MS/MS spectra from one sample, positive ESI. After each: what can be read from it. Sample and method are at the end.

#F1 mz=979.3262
185.0807 : 43 = C9H13O4+ | 498.1488 : 139 | 498.6515 : 74 | 501.1580 : 999 | 502.1616 : 215 | 503.1639 : 51 | 737.2348 : 43 = C27H45O23+ | 737.7345 : 44
Call: Composition C40H60NaO26+; not identified further. Confidence 0.97. tR 2.0 min.

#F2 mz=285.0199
92.0487 : 34 | 108.0437 : 136 = C6H6NO+ | 130.0165 : 27 | 156.0100 : 999 = C6H6NO2S+ (piece *S(=O)(=O)c1ccc(N)cc1) | 157.0126 : 88 | 285.0201 : 506 = precursor
Call: C10H9ClN4O2S, seen as [M+H]+; assigned to Sulfachloropyridazine, Nc1ccc(S(=O)(=O)Nc2ccc(Cl)nn2)cc1. Class: Benzene and substituted derivatives. Confidence 0.91. tR 2.5 min.
Chance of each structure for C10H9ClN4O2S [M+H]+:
Sulfachloropyridazine, Nc1ccc(S(=O)(=O)Nc2ccc(Cl)nn2)cc1 (0.91)
Sulfaclozine, Nc1ccc(S(=O)(=O)Nc2cncc(Cl)n2)cc1 (0.04)
other (0.05)

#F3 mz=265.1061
115.0536 : 86 = C9H7+ | 117.0680 : 36 | 128.0604 : 38 | 145.0642 : 189 = C10H9O+ | 146.0654 : 30 | 147.0438 : 29 | 155.0576 : 29 | 156.0550 : 70 | 167.0684 : 57 | 173.0576 : 494 | 174.0623 : 50 | 190.0611 : 398 = C11H10O3+• | 191.0686 : 43 = C11H11O3+ (C3H6O2 lost) | 203.0699 : 107 = C12H11O3+ (C2H6O2 lost) | 205.0845 : 999 = C12H13O3+ (C2H4O2 lost) | 206.0884 : 164 | 209.1170 : 52 = C12H17O3+ (C2O2 lost) | 217.0855 : 313 = C13H13O3+ (CH4O2 lost) | 218.0894 : 45 | 223.0945 : 148 = C12H15O4+ (C2H2O lost) | 235.0965 : 126 = C13H15O4+ (CH2O lost) | 247.0958 : 31
Call: Composition C14H17O5+; not identified further. Confidence 1.00. tR 2.9 min.

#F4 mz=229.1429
81.0332 : 180 = C5H5O+ | 81.0707 : 125 | 83.0515 : 98 | 91.0527 : 163 | 107.0471 : 132 | 119.0851 : 166 = C9H11+ | 123.1152 : 95 | 125.0578 : 91 | 176.1422 : 88 | 193.1223 : 203 = C12H17O2+ (2 H2O lost) | 193.1618 : 91 | 194.0885 : 91 | 194.1214 : 156 | 199.0643 : 112 | 200.0861 : 132 | 203.1177 : 122 | 205.1042 : 108 | 206.1013 : 98 | 211.1311 : 999 = C12H19O3+ (H2O lost) | 212.1353 : 180 | 213.1365 : 102 | 226.0840 : 98
Call: Composition C12H21O4+; not identified further. Confidence 0.97. tR 4.3 min.

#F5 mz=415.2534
87.0436 : 59 = C4H7O2+ | 89.0588 : 947 = C4H9O2+ (piece *CCOCCO) | 90.0616 : 52 | 123.1170 : 37 | 131.0694 : 32 = C6H11O3+ | 133.0532 : 41 | 133.0846 : 994 = C6H13O3+ (piece *CCOCCOCCO) | 134.0896 : 51 | 145.0474 : 44 | 159.0637 : 32 | 175.0925 : 41 | 177.1109 : 385 = C8H17O4+ (piece *CCOCCOCCOCCO) | 178.1156 : 43 | 202.1064 : 148 | 216.1239 : 73 | 221.1377 : 92 = C10H21O5+ (piece *CCOCCOCCOCCOCCO) | 245.0939 : 31 | 283.1717 : 35 | 327.2020 : 64 | 371.2266 : 122 = C16H35O9+ (C2H4O lost) | 413.1962 : 32 | 415.2532 : 999
Call: C18H38O10, seen as [M+H]+. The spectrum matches Nonaethylene glycol, C(COCCOCCOCCOCCOCCOCCOCCO)OCCO (MSI level 2). Class: Organic oxygen compounds > Organooxygen compounds. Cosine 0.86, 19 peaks. tR 2.4 min.

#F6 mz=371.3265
88.0750 : 33 | 115.0854 : 999 = C5H11N2O+ | 116.0702 : 207 = C5H10NO2+ | 117.0736 : 27 | 133.0960 : 151 = C5H13N2O2+ | 282.2784 : 602 = C18H36NO+ (C3H7NO2 lost) | 283.2653 : 209 | 284.2650 : 23 | 310.3082 : 27 | 326.3051 : 50 = C20H40NO2+ (CH3NO lost) | 343.3311 : 378 = C20H43N2O2+ (CO lost) | 344.3330 : 56 | 353.3157 : 354 = C21H41N2O2+ (H2O lost) | 354.3169 : 97 | 371.3269 : 748 = precursor
Call: Composition C21H43N2O3+; not identified further. Confidence 1.00. tR 6.3 min.

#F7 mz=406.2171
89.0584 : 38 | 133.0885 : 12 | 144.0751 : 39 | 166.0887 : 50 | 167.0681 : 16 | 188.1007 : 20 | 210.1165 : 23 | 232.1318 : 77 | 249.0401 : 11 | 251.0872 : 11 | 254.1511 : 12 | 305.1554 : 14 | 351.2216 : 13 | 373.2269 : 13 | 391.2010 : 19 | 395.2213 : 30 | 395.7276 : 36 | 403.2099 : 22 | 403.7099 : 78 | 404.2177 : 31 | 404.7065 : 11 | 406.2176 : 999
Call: No annotation. tR 3.0 min.

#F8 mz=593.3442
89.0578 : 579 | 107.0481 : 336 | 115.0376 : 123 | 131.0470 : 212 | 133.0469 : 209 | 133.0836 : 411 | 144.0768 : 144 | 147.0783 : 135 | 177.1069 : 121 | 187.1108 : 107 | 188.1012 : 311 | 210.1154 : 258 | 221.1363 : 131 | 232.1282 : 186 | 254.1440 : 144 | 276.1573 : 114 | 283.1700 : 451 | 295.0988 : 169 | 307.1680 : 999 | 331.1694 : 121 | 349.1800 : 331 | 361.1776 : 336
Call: No confident match or formula. tR 3.4 min.

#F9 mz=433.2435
83.0869 : 28 | 85.0266 : 33 | 93.0689 : 57 = C7H9+ | 97.1017 : 107 = C7H13+ | 125.0957 : 157 = C8H13O+ | 153.0899 : 38 | 171.1001 : 179 = C9H15O3+ | 189.1105 : 146 = C9H17O4+ | 190.1156 : 32 | 227.1266 : 549 = C12H19O4+ | 228.1291 : 76 | 245.1369 : 999 = C12H21O5+ | 246.1398 : 60 | 259.1467 : 35 | 266.1117 : 25 | 293.1339 : 38 | 397.2212 : 128 = C21H33O7+ (2 H2O lost) | 415.2323 : 486 = C21H35O8+ (H2O lost) | 416.2361 : 81 | 417.2261 : 28 | 431.2363 : 69 | 431.2929 : 59
Call: Best ion formula, uncertain: C21H37O9+. tR 4.1 min.

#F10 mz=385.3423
86.0588 : 117 = C4H8NO+ | 88.0738 : 144 | 89.0606 : 53 | 129.1006 : 401 | 130.0849 : 450 = C6H12NO2+ | 131.0884 : 31 | 133.0858 : 44 | 147.0792 : 22 | 147.1129 : 214 = C6H15N2O2+ | 221.1443 : 23 | 282.2785 : 999 = C18H36NO+ | 283.2826 : 151 | 325.3203 : 234 = C20H41N2O+ (C2H4O2 lost) | 326.3048 : 46 = C20H40NO2+ (C2H5NO lost) | 343.3314 : 90 = C20H43N2O2+ (C2H2O lost) | 344.3336 : 47 | 367.3309 : 446 = C22H43N2O2+ (H2O lost) | 368.3310 : 77 | 383.2977 : 23 | 385.3423 : 964 = precursor
Call: C22H45N2O3+; most likely C22H44N2O3 as [M+H]+. No structure assigned. Class: Carboxylic acids and derivatives. Confidence 0.98. tR 6.3 min.
Chance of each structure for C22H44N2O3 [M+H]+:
CCCCCCCCCCCCCCCC(=O)NCCN(CCO)C(C)=O (in silico) (0.16)
other (0.84)

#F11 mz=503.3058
87.0451 : 113 | 89.0589 : 780 = C4H9O2+ (piece *CCOCCO) | 90.0643 : 57 | 131.0689 : 75 = C6H11O3+ | 133.0853 : 999 = C6H13O3+ (piece *CCOCCOCCO) | 134.0887 : 27 | 175.0956 : 56 = C8H15O4+ | 177.1125 : 567 | 178.1132 : 106 | 181.0509 : 27 | 219.1201 : 30 | 221.1366 : 166 = C10H21O5+ (piece *CCOCCOCCOCCOCCO) | 265.1589 : 62 | 267.1562 : 31 | 309.1974 : 66 | 327.2037 : 31 | 371.2233 : 41 | 459.2812 : 42 | 460.2733 : 33 | 500.2019 : 72 | 501.1995 : 32 | 503.3082 : 739 = precursor
Call: [M+H]+ of undecaethylene glycol (C22H46O12); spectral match. OCCOCCOCCOCCOCCOCCOCCOCCOCCOCCOCCO. (Organic oxygen compounds > Organooxygen compounds). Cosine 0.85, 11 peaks. tR 2.6 min.

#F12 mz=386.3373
88.0753 : 26 | 109.1003 : 32 | 113.0683 : 46 | 114.0541 : 90 = C5H8NO2+ | 130.0950 : 34 | 131.0805 : 526 = C5H11N2O2+ | 132.0840 : 25 | 148.1039 : 35 | 282.2775 : 917 = C18H36NO+ | 283.2824 : 147 | 326.3053 : 120 = C20H40NO2+ (CH4N2O lost) | 327.3087 : 40 | 343.3314 : 999 = C20H43N2O2+ (HNCO lost) | 344.3352 : 173 | 368.3240 : 45 = C21H42N3O2+ (H2O lost) | 369.3108 : 170 = C21H41N2O3+ (NH3 lost) | 370.3147 : 47 | 386.3368 : 980 = precursor
Call: C21H44N3O3+; most likely C21H43N3O3 as [M+H]+. No structure assigned. Confidence 0.98. tR 6.2 min.
Chance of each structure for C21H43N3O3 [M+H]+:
CCCCCCCCCCCCCCCC(=O)NCCN(CCO)C(N)=O (in silico) (0.21)
other (0.79)

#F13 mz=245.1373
83.0492 : 18 = C5H7O+ | 83.0848 : 41 = C6H11+ | 97.1008 : 86 = C7H13+ | 98.1026 : 14 | 107.0844 : 27 = C8H11+ | 125.0946 : 177 = C8H13O+ | 126.0956 : 12 | 135.0794 : 10 = C9H11O+ | 143.1078 : 19 | 153.0887 : 34 | 154.0941 : 13 | 167.1086 : 13 | 171.1001 : 109 = C9H15O3+ (C3H6O2 lost) | 172.0994 : 15 | 181.1221 : 20 = C11H17O2+ (CH2O2 + H2O lost) | 189.1115 : 153 = C9H17O4+ (C3H4O lost) | 190.1181 : 12 | 208.1377 : 12 | 209.1168 : 24 = C12H17O3+ (2 H2O lost) | 227.1278 : 206 = C12H19O4+ (H2O lost) | 228.1329 : 22 | 245.1372 : 999 = precursor
Call: Composition C12H21O5+; not identified further. Confidence 0.99. tR 2.8 min.

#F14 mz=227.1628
85.0645 : 102 = C5H9O+ | 93.0699 : 72 = C7H9+ | 99.0794 : 62 = C6H11O+ | 107.0778 : 54 | 109.1007 : 639 = C8H13+ | 121.0991 : 61 | 123.0787 : 355 | 127.0741 : 110 = C7H11O2+ | 127.1093 : 879 | 133.1002 : 82 = C10H13+ (C3H10O3 lost) | 139.1120 : 58 = C9H15O+ (C4H8O2 lost) | 149.1307 : 215 | 151.1104 : 457 = C10H15O+ (C3H8O2 lost) | 158.1088 : 55 | 167.1407 : 284 | 169.1203 : 181 | 173.1342 : 72 | 191.1415 : 212 = C13H19O+ (2 H2O lost) | 192.1488 : 65 | 209.1532 : 999 = C13H21O2+ (H2O lost) | 210.1587 : 65 | 227.1641 : 377 = precursor
Call: C13H23O3+; most likely C13H22O3 as [M+H]+. No structure assigned. Confidence 0.94. tR 2.8 min.

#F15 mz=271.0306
108.0427 : 132 = C4H4N4+• | 116.0281 : 34 = C3H6N3S+ | 156.0099 : 999 = C6H6NO2S+ (piece *S(=O)(=O)c1ccc(N)cc1) | 157.0130 : 62 | 158.0049 : 26 | 176.0340 : 27 | 271.0292 : 366 = precursor
Call: [M+H]+, C9H10N4O2S2, Cc1nnc(NS(=O)(=O)c2ccc(N)cc2)s1, sulfamethizole [level 2]. (Benzenoids > Benzene and substituted derivatives). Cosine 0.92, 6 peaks. tR 2.1 min.

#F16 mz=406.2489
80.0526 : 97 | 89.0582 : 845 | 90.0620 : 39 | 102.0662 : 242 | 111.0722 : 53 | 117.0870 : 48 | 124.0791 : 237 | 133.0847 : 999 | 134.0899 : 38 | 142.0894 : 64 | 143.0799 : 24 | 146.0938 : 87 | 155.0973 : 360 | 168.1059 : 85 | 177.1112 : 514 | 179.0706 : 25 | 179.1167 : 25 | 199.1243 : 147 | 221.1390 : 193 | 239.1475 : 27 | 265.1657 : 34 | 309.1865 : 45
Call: Unknown. tR 3.1 min.

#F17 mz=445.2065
159.0801 : 25 | 159.1149 : 22 | 175.0737 : 34 | 187.1103 : 30 = C13H15O+ | 189.0896 : 21 | 193.0847 : 71 = C11H13O3+ | 199.1113 : 28 = C14H15O+ | 211.1101 : 20 = C15H15O+ | 217.1209 : 42 = C14H17O2+ | 229.1208 : 27 = C15H17O2+ | 247.1320 : 182 = C15H19O3+ | 248.1347 : 21 | 265.1425 : 999 = C15H21O4+ | 266.1463 : 130
Call: [M+H]+ of C21H32O10; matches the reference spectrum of C1(O)C(OC2CC3(C)COC(C)(C2)C3(O)C=CC(C)=CC(=O)O)OC(CO)C(O)C1O. A positional isomer or stereoisomer could give the same spectrum. Class: Lipids and lipid-like molecules > Prenol lipids. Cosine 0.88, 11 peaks. tR 2.3 min.

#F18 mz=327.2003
88.0490 : 30 | 89.0597 : 881 = C4H9O2+ (piece *CCOCCO) | 116.0779 : 32 | 119.0849 : 32 | 130.0850 : 30 | 133.0850 : 999 = C6H13O3+ (piece *CCOCCOCCO) | 134.0887 : 82 | 136.0796 : 33 | 137.0614 : 33 | 175.0923 : 30 | 177.1114 : 379 = C8H17O4+ (piece *CCOCCOCCOCCO) | 221.1377 : 64 = C10H21O5+ (piece *CCOCCOCCOCCOCCO) | 222.1398 : 43 | 239.1497 : 56 | 239.1977 : 29 | 247.0950 : 34 | 255.0242 : 36 | 283.1744 : 108 = C12H27O7+ (C2H4O lost) | 308.1169 : 32 | 310.1997 : 46 | 325.1638 : 124 | 327.1997 : 767 = precursor
Call: C14H30O8, seen as [M+H]+; assigned to heptaethylene glycol, OCCOCCOCCOCCOCCOCCOCCO. Class: Organooxygen compounds. Confidence 0.93. tR 2.1 min.
Chance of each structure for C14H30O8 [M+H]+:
heptaethylene glycol, OCCOCCOCCOCCOCCOCCOCCO (0.93)
other (0.07)

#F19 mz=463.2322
89.0586 : 153 = C4H9O2+ | 107.0479 : 999 = C7H7O+ | 131.0475 : 317 | 133.0642 : 149 = C9H9O+ | 145.0619 : 94 | 147.0786 : 151 | 149.0569 : 128 | 171.0788 : 97 = C12H11O+ | 173.0575 : 243 | 177.1099 : 157 | 187.1100 : 168 = C13H15O+ | 189.1275 : 373 = C13H17O+ | 283.1683 : 679 = C19H23O2+ | 307.1697 : 967 | 349.1792 : 510 = C23H25O3+ | 350.1811 : 150 | 373.1791 : 242 = C25H25O3+ (H10O5 lost) | 374.1801 : 129 | 391.1929 : 157 | 409.2002 : 153 = C25H29O5+ (3 H2O lost) | 461.2489 : 130 | 463.2261 : 180 = precursor
Call: C25H35O8+; most likely C25H34O8 as [M+H]+. No structure assigned. Confidence 0.98. tR 3.5 min.
Chance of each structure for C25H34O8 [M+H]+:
OCC1OC(OC(CCCCc2ccc(O)cc2)CCc2ccc(O)cc2)C(O)C(O)C1O (0.10)
other (0.90)

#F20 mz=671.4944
85.1002 : 95 = C6H13+ | 89.0587 : 619 = C4H9O2+ | 113.1304 : 49 | 117.0895 : 119 = C6H13O2+ | 133.0846 : 595 = C6H13O3+ | 169.1940 : 70 = C12H25+ | 177.1116 : 403 = C8H17O4+ | 213.2211 : 86 = C14H29O+ | 221.1374 : 180 = C10H21O5+ | 257.2473 : 231 = C16H33O2+ | 258.2496 : 50 | 265.1649 : 73 | 301.2731 : 180 = C18H37O3+ | 302.2763 : 51 | 309.1902 : 90 = C14H29O7+ | 353.2159 : 50 = C16H33O8+ | 355.2225 : 63 | 397.2406 : 48 = C18H37O9+ | 503.3046 : 143 = C22H47O12+ | 504.3098 : 45 | 627.4655 : 47 = C32H67O11+ (C2H4O lost) | 671.4939 : 999 = precursor
Call: C34H71O12+; most likely C34H70O12 as [M+H]+. No structure assigned. Class: Organooxygen compounds. Confidence 0.96. tR 6.4 min.
Chance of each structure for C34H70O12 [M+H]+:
CCCCCCCCCCCCOCCOCCOCCOCCOCCOCCOCCOCCOCCOCCOCCO (0.45)
other (0.55)

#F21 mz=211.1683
83.0479 : 129 = C5H7O+ | 95.0847 : 298 = C7H11+ | 105.0702 : 121 = C8H9+ | 107.0841 : 214 = C8H11+ | 109.0651 : 90 = C7H9O+ | 109.1003 : 999 = C8H13+ | 119.0853 : 188 | 121.0992 : 98 | 123.0766 : 101 | 123.1164 : 231 = C9H15+ (C4H8O2 lost) | 133.0982 : 188 | 135.1157 : 935 = C10H15+ (C3H8O2 lost) | 136.1193 : 82 | 137.0969 : 259 | 139.1096 : 90 | 149.1319 : 194 = C11H17+ (C2H6O2 lost) | 151.1108 : 188 = C10H15O+ (C3H8O lost) | 151.1482 : 361 = C11H19+ (C2H4O2 lost) | 175.1474 : 512 = C13H19+ (2 H2O lost) | 193.1584 : 800 = C13H21O+ (H2O lost) | 194.1623 : 119 | 211.1674 : 644 = precursor
Call: Composition C13H23O2+; not identified further. May be an in-source fragment. Confidence 1.00. tR 3.0 min.

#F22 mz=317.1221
102.0907 : 192 | 167.0719 : 235 | 170.0559 : 104 = C8H10O4+• | 178.0618 : 166 = C10H10O3+• | 182.0560 : 249 = C9H10O4+• | 185.0789 : 147 | 191.0702 : 69 = C11H11O3+ | 194.0557 : 446 = C10H10O4+• | 195.0621 : 91 | 197.0801 : 876 = C10H13O4+ | 198.0827 : 87 | 209.0803 : 999 = C11H13O4+ | 210.0855 : 126 | 219.0652 : 86 = C12H11O4+ (C2H10O4 lost) | 219.0999 : 72 = C13H15O3+ (CH6O5 lost) | 227.0912 : 559 = C11H15O5+ (C3H6O3 lost) | 235.0922 : 82 | 251.0890 : 184 | 263.0903 : 302 = C14H15O5+ (3 H2O lost) | 281.1012 : 606 = C14H17O6+ (2 H2O lost) | 282.1045 : 100 | 299.1093 : 101
Call: C14H21O8+; most likely C14H20O8 as [M+H]+. No structure assigned. Confidence 0.99. tR 2.0 min.

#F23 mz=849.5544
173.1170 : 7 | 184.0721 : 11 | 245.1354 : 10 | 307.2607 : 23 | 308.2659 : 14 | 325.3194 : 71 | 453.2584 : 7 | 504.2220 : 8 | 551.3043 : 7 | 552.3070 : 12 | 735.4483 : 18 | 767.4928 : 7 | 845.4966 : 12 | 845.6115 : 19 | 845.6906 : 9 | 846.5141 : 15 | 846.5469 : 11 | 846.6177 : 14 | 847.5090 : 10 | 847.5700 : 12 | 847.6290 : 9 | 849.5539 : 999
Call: Not annotated. tR 5.9 min.

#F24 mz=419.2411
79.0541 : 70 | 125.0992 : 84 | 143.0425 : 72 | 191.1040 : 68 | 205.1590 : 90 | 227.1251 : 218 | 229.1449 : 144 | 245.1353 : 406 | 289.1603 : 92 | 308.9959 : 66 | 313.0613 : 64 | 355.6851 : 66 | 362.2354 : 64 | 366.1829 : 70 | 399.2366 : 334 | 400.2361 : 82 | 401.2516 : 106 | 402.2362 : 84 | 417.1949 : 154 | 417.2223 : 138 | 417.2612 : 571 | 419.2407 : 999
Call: No annotation. tR 4.5 min.

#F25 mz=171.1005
79.0542 : 88 = C6H7+ (C3H8O3 lost) | 81.0678 : 66 | 83.0471 : 38 | 83.0852 : 443 = C6H11+ (C3H4O3 lost) | 91.0511 : 41 | 93.0688 : 33 | 96.0907 : 22 | 97.1003 : 952 = C7H13+ (C2H2O3 lost) | 101.0239 : 31 | 101.0599 : 35 | 107.0808 : 119 | 111.0780 : 21 | 115.0539 : 23 | 117.0657 : 25 | 125.0956 : 999 = C8H13O+ (CH2O2 lost) | 126.0947 : 28 | 130.0470 : 23 | 135.0789 : 42 = C9H11O+ (2 H2O lost) | 143.1042 : 51 | 153.0535 : 21 | 153.0892 : 59 | 171.1002 : 207 = precursor
Call: Composition C9H15O3+; not identified further. Confidence 1.00. tR 2.9 min.
Chance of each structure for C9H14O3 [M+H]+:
3-butyl-3-methyloxolane-2,5-dione, CCCCC1(C)CC(=O)OC1=O (0.06)
4-butyloxane-2,6-dione, CCCCC1CC(=O)OC(=O)C1 (0.04)
other (0.90)
